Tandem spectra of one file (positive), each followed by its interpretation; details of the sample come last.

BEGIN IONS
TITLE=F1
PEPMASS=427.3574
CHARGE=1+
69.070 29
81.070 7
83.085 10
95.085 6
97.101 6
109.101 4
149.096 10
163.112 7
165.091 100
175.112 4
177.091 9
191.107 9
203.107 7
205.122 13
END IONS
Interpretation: The ion is C29H47O2+. Confidence 0.99. Elutes at 15.1 min.
Peak formulas, by exact mass: 205.122 C13H17O2+; 203.107 C13H15O2+; 191.107 C12H15O2+; 177.091 C11H13O2+; 165.091 C10H13O2+; 163.112 C11H15O+; 149.096 C10H13O+; 109.101 C8H13+; 97.101 C7H13+; 95.085 C7H11+; 83.085 C6H11+; 81.070 C6H9+; 69.070 C5H9+

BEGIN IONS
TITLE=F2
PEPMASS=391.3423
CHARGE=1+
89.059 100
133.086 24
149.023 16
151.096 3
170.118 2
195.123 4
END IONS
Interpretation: Ion C22H47O5+, likely [M+H]+ of C22H46O5; structure open. Confidence 0.99. Elutes at 15.2 min.
Possible structures for C22H46O5 [M+H]+ (probability): 2-[2-[2-(2-tetradecoxyethoxy)ethoxy]ethoxy]ethanol, CCCCCCCCCCCCCCOCCOCCOCCOCCO 0.48; CCCCCCCCCCC(C)CCOCCOCCOCCOCCO (in silico) 0.03; something else 0.49
Peak formulas, by exact mass: 195.123 C8H19O5+

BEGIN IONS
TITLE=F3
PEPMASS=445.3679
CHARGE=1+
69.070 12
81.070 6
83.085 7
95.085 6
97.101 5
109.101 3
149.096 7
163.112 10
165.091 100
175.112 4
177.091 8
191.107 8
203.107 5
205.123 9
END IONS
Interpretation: The ion is C29H49O3+. Confidence 1.00. Elutes at 15.3 min.
Peak formulas, by exact mass: 205.123 C13H17O2+; 203.107 C13H15O2+; 191.107 C12H15O2+; 177.091 C11H13O2+; 175.112 C12H15O+; 165.091 C10H13O2+; 163.112 C11H15O+; 149.096 C10H13O+; 97.101 C7H13+; 95.085 C7H11+; 83.085 C6H11+; 81.070 C6H9+; 69.070 C5H9+

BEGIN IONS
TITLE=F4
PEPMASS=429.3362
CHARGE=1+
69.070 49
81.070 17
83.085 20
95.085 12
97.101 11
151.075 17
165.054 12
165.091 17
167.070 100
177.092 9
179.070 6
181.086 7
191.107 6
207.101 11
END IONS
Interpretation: The ion is C28H45O3+. Confidence 0.99. Elutes at 15.4 min.
Peak formulas, by exact mass: 207.101 C12H15O3+; 191.107 C12H15O2+; 181.086 C10H13O3+; 179.070 C10H11O3+; 167.070 C9H11O3+; 165.091 C10H13O2+; 165.054 C9H9O3+; 151.075 C9H11O2+; 97.101 C7H13+; 95.085 C7H11+; 83.085 C6H11+; 81.070 C6H9+; 69.070 C5H9+

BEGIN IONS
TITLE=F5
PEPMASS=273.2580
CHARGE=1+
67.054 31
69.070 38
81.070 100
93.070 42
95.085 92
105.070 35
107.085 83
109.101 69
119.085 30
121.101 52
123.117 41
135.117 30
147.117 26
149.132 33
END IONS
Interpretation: The ion is C20H33+. Confidence 1.00. Elutes at 15.4 min.
Peak formulas, by exact mass: 149.132 C11H17+; 147.117 C11H15+; 135.117 C10H15+; 123.117 C9H15+; 121.101 C9H13+; 119.085 C9H11+; 109.101 C8H13+; 107.085 C8H11+; 105.070 C8H9+; 95.085 C7H11+; 93.070 C7H9+; 81.070 C6H9+; 69.070 C5H9+; 67.054 C5H7+

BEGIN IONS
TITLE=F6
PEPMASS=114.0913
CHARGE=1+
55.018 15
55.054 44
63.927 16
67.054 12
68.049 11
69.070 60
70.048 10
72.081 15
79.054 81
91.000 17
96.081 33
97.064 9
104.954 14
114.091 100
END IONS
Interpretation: The ion is C6H12NO+. Confidence 1.00. Elutes at 15.4 min.
Peak formulas, by exact mass: 114.091 C6H12NO+ (precursor); 97.064 C6H9O+ (loss of NH3); 96.081 C6H10N+ (loss of H2O); 79.054 C6H7+ (loss of H2O + NH3); 72.081 C4H10N+ (loss of C2H2O); 69.070 C5H9+ (loss of CH3NO); 68.049 C4H6N+ (loss of C2H6O); 67.054 C5H7+ (loss of CH5NO); 55.054 C4H7+ (loss of C2H5NO); 55.018 C3H3O+ (loss of C3H9N)

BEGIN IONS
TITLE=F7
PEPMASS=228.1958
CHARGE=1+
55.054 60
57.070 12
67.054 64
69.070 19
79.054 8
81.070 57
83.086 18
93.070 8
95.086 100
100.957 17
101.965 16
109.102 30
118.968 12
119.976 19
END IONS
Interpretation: The ion is C13H26NO2+. Confidence 1.00. Elutes at 15.4 min.
Peak formulas, by exact mass: 109.102 C8H13+; 95.086 C7H11+; 93.070 C7H9+; 83.086 C6H11+; 81.070 C6H9+; 79.054 C6H7+; 69.070 C5H9+; 67.054 C5H7+; 57.070 C4H9+; 55.054 C4H7+

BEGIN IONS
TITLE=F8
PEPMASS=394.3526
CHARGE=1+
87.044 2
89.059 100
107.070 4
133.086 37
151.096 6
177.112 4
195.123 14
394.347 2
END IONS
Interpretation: Ion C21H48NO5+, likely [M+NH4]+ of C21H44O5; structure open. Confidence 0.96. Elutes at 15.4 min.
Possible structures for C21H44O5 [M+NH4]+ (probability): 2-[2-[2-(2-tridecoxyethoxy)ethoxy]ethoxy]ethanol, CCCCCCCCCCCCCOCCOCCOCCOCCO 0.13; 2-[2-[2-(2-tridecan-7-yloxyethoxy)ethoxy]ethoxy]ethanol, CCCCCCC(CCCCCC)OCCOCCOCCOCCO 0.06; CCCCCCCCCCCC(C)OCCOCCOCCOCCO (in silico) 0.04; something else 0.77
Peak formulas, by exact mass: 195.123 C8H19O5+; 151.096 C6H15O4+

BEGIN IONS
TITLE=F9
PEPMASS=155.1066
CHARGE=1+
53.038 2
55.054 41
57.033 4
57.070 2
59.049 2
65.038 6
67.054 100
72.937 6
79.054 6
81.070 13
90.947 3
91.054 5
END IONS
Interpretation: The ion is C9H15O2+. Confidence 1.00. Elutes at 15.5 min.
Peak formulas, by exact mass: 91.054 C7H7+ (loss of C2H8O2); 81.070 C6H9+ (loss of C3H6O2); 79.054 C6H7+ (loss of C3H8O2); 67.054 C5H7+ (loss of C4H8O2); 65.038 C5H5+ (loss of C4H10O2); 55.054 C4H7+

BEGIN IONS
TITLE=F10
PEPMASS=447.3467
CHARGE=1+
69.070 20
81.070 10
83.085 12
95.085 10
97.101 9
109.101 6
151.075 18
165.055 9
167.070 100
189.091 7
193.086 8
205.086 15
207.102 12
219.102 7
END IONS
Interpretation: The ion is C28H47O4+. Confidence 0.91. Elutes at 15.5 min.
Peak formulas, by exact mass: 219.102 C13H15O3+; 207.102 C12H15O3+; 205.086 C12H13O3+; 193.086 C11H13O3+; 189.091 C12H13O2+; 167.070 C9H11O3+; 165.055 C9H9O3+; 151.075 C9H11O2+; 109.101 C8H13+; 97.101 C7H13+; 95.085 C7H11+; 83.085 C6H11+; 81.070 C6H9+; 69.070 C5H9+

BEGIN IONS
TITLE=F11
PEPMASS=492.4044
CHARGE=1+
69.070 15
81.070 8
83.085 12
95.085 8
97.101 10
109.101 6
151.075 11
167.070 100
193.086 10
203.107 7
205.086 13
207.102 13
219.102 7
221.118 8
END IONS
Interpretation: Ion C30H54NO4+, likely [M+NH4]+ of C30H50O4; structure open. Confidence 0.78. Elutes at 15.5 min.
Peak formulas, by exact mass: 221.118 C13H17O3+; 219.102 C13H15O3+; 207.102 C12H15O3+; 205.086 C12H13O3+; 203.107 C13H15O2+; 193.086 C11H13O3+; 167.070 C9H11O3+; 151.075 C9H11O2+; 109.101 C8H13+; 97.101 C7H13+; 95.085 C7H11+; 83.085 C6H11+; 81.070 C6H9+; 69.070 C5H9+

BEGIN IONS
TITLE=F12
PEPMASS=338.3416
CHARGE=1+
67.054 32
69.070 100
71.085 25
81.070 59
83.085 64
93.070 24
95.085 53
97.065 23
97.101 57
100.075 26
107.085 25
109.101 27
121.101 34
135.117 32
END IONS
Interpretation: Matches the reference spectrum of FA 22:1 amide: C22H43NO, ion [M+H]+. Elutes at 15.6 min.
Peak formulas, by exact mass: 135.117 C10H15+; 121.101 C9H13+; 109.101 C8H13+; 107.085 C8H11+; 100.075 C5H10NO+; 97.101 C7H13+; 97.065 C6H9O+; 95.085 C7H11+; 93.070 C7H9+; 83.085 C6H11+; 81.070 C6H9+; 71.085 C5H11+; 69.070 C5H9+; 67.054 C5H7+

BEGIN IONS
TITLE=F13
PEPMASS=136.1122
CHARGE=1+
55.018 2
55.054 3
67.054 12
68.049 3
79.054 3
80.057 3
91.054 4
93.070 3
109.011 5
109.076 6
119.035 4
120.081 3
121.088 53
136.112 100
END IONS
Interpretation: The ion is C9H14N+. Confidence 1.00. Elutes at 15.6 min.
Peak formulas, by exact mass: 136.112 C9H14N+ (precursor); 121.088 C8H11N+•; 120.081 C8H10N+ (loss of CH4); 93.070 C7H9+ (loss of C2H5N); 91.054 C7H7+ (loss of C2H7N); 79.054 C6H7+ (loss of C3H7N); 68.049 C4H6N+ (loss of C5H8); 67.054 C5H7+ (loss of C4H7N); 55.054 C4H7+ (loss of C5H7N)

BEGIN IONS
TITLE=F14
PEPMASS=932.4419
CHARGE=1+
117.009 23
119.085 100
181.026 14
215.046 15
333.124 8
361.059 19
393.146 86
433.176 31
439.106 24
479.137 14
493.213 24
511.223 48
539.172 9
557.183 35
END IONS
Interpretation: Unassigned. Elutes at 15.7 min.

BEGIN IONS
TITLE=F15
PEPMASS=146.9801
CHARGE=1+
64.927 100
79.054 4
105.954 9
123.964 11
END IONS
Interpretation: Not annotated. Elutes at 15.8 min.

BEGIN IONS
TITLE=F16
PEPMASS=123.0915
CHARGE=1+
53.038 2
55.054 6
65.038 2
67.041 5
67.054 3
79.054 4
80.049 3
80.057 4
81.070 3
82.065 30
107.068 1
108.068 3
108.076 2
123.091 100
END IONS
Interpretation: Level 3: C7H10N2 | [M+H]+ | 2,3,5-Trimethylpyrazine or isomer | Cc1cnc(C)c(C)n1. Elutes at 16.0 min.
Peak formulas, by exact mass: 123.091 C7H11N2+ (precursor); 82.065 C5H8N+ (loss of C2H3N); 80.049 C5H6N+ (loss of C2H5N); 55.054 C4H7+ (loss of C3H4N2); 53.038 C4H5+ (loss of C3H6N2)

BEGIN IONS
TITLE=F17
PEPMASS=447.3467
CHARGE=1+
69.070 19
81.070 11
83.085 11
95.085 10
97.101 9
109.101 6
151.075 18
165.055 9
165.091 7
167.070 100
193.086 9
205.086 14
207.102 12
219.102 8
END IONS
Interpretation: The ion is C28H47O4+. Confidence 0.91. Elutes at 16.0 min.
Peak formulas, by exact mass: 219.102 C13H15O3+; 207.102 C12H15O3+; 205.086 C12H13O3+; 193.086 C11H13O3+; 167.070 C9H11O3+; 165.091 C10H13O2+; 165.055 C9H9O3+; 151.075 C9H11O2+; 109.101 C8H13+; 97.101 C7H13+; 95.085 C7H11+; 83.085 C6H11+; 81.070 C6H9+; 69.070 C5H9+

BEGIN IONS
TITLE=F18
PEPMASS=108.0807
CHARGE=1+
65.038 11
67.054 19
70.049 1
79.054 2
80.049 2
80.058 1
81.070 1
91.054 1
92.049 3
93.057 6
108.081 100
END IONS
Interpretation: The ion is C7H10N+. Confidence 1.00. Elutes at 16.1 min.
Peak formulas, by exact mass: 108.081 C7H10N+ (precursor); 93.057 C6H7N+•; 92.049 C6H6N+ (loss of CH4); 80.049 C5H6N+ (loss of C2H4); 79.054 C6H7+ (loss of CH3N); 67.054 C5H7+ (loss of C2H3N); 65.038 C5H5+ (loss of C2H5N)

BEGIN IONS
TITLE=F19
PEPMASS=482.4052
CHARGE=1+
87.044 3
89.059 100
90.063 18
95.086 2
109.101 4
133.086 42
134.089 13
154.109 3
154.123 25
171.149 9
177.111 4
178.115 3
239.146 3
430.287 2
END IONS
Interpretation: The ion is C25H56NO7+. Likely class: Organooxygen compounds. Confidence 0.98. Elutes at 16.2 min.
Peak formulas, by exact mass: 154.123 C9H16NO+

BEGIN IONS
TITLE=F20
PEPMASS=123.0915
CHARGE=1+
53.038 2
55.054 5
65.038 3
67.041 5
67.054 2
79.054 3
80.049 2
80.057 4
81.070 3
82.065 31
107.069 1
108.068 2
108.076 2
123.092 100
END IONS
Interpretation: Formula C7H10N2, ion [M+H]+. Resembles 2,3,5-Trimethylpyrazine (Cc1cnc(C)c(C)n1) but not peak for peak; possibly an isomer. Elutes at 16.3 min.
Peak formulas, by exact mass: 123.092 C7H11N2+ (precursor); 82.065 C5H8N+ (loss of C2H3N); 80.049 C5H6N+ (loss of C2H5N); 55.054 C4H7+ (loss of C3H4N2); 53.038 C4H5+ (loss of C3H6N2)

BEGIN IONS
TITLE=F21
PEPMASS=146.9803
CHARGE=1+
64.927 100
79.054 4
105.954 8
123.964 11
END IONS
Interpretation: No annotation. Elutes at 16.4 min.

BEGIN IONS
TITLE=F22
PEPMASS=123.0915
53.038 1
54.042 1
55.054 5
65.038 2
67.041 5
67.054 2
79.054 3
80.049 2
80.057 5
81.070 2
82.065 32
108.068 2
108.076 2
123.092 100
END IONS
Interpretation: Unknown. Elutes at 16.6 min.

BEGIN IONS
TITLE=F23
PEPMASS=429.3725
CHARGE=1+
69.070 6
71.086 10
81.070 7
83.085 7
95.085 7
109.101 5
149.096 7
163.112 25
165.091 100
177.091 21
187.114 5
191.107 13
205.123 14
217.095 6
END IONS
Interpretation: The ion is C29H49O2+. Likely class: Prenol lipids. Confidence 0.98. Elutes at 16.6 min.
Possible structures for C29H48O2 [M+H]+ (probability): Cc1c(C)c2c(c(C)c1O)CCC(C)(C=CCC(C)CCCC(C)CCCC(C)C)O2 0.26; something else 0.74
Peak formulas, by exact mass: 191.107 C12H15O2+; 177.091 C11H13O2+; 165.091 C10H13O2+; 163.112 C11H15O+; 149.096 C10H13O+; 109.101 C8H13+; 95.085 C7H11+; 83.085 C6H11+; 81.070 C6H9+; 71.086 C5H11+; 69.070 C5H9+

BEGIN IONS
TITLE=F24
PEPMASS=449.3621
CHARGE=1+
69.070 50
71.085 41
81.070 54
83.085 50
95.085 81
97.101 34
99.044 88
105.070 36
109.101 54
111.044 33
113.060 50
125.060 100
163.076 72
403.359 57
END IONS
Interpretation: Best ion formula, uncertain: C28H49O4+. Confidence 0.80. Elutes at 16.7 min.
Peak formulas, by exact mass: 163.076 C10H11O2+; 125.060 C7H9O2+; 113.060 C6H9O2+; 111.044 C6H7O2+; 109.101 C8H13+; 105.070 C8H9+; 99.044 C5H7O2+; 97.101 C7H13+; 95.085 C7H11+; 83.085 C6H11+; 81.070 C6H9+; 71.085 C5H11+; 69.070 C5H9+

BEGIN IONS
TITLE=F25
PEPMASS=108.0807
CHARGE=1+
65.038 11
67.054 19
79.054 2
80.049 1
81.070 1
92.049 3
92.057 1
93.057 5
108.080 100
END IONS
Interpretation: The ion is C7H10N+. Likely class: Pyridines and derivatives. Confidence 1.00. Elutes at 17.0 min.
Peak formulas, by exact mass: 108.080 C7H10N+ (precursor); 93.057 C6H7N+•; 92.049 C6H6N+ (loss of CH4); 81.070 C6H9+ (loss of HCN); 80.049 C5H6N+ (loss of C2H4); 79.054 C6H7+ (loss of CH3N); 67.054 C5H7+ (loss of C2H3N); 65.038 C5H5+ (loss of C2H5N)

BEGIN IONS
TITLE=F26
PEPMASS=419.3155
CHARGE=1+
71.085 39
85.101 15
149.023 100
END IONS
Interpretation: C26H43O4+ fits the precursor and fragments; [M+H]+ of C26H42O4. Structure not assigned. Elutes at 17.0 min.
Peak formulas, by exact mass: 149.023 C8H5O3+; 85.101 C6H13+; 71.085 C5H11+

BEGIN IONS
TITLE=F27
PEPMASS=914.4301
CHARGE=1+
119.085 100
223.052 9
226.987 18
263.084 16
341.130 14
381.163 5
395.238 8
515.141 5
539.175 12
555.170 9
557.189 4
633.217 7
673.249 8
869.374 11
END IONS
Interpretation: No confident match or formula. Elutes at 17.0 min.

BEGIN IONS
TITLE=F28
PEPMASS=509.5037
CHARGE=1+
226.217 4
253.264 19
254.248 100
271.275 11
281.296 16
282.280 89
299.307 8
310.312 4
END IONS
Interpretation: Ion C32H65N2O2+, likely [M+H]+ of C32H64N2O2; structure open. Confidence 0.93. Elutes at 17.0 min.
Possible structures for C32H64N2O2 [M+H]+ (probability): N-[2-(tetradecanoylamino)ethyl]hexadecanamide, CCCCCCCCCCCCCCCC(=O)NCCNC(=O)CCCCCCCCCCCCC 0.50; something else 0.50
Peak formulas, by exact mass: 254.248 C16H32NO+; 253.264 C16H33N2+

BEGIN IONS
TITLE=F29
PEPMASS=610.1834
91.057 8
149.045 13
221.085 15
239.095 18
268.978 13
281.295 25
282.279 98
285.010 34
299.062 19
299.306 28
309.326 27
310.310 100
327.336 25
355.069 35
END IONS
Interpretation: No confident match or formula. Elutes at 17.4 min.

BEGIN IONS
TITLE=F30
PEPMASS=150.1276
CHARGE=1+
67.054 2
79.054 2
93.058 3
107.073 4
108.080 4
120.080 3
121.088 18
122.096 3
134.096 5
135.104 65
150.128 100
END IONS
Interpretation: The ion is C10H16N+. Confidence 1.00. Elutes at 17.4 min.
Peak formulas, by exact mass: 150.128 C10H16N+ (precursor); 135.104 C9H13N+•; 134.096 C9H12N+ (loss of CH4); 122.096 C8H12N+ (loss of C2H4); 121.088 C8H11N+•; 120.080 C8H10N+ (loss of C2H6); 108.080 C7H10N+ (loss of C3H6)

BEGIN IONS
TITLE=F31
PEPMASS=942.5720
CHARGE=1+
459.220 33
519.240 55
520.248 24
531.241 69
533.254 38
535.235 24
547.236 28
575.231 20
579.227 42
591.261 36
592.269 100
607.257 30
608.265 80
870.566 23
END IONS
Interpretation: Unknown. Elutes at 17.5 min.

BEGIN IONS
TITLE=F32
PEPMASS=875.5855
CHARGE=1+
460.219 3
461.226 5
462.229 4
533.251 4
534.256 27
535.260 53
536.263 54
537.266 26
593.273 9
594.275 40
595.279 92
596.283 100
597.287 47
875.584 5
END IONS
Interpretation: No annotation. Elutes at 17.5 min.

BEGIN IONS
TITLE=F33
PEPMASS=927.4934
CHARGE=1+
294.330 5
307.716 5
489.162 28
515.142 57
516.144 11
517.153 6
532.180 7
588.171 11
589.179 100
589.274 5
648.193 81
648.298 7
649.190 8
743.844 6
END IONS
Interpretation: No annotation. Elutes at 17.6 min.

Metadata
Source: Piper
Instrument: Orbitrap ID-X
Preparation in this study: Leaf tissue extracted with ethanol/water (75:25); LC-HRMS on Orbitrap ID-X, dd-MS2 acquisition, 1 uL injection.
Extract: ethanol/water 75:25
Method: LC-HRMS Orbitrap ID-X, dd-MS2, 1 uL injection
Material: leaf
Project: Piper Plants LC-HRMS Screening
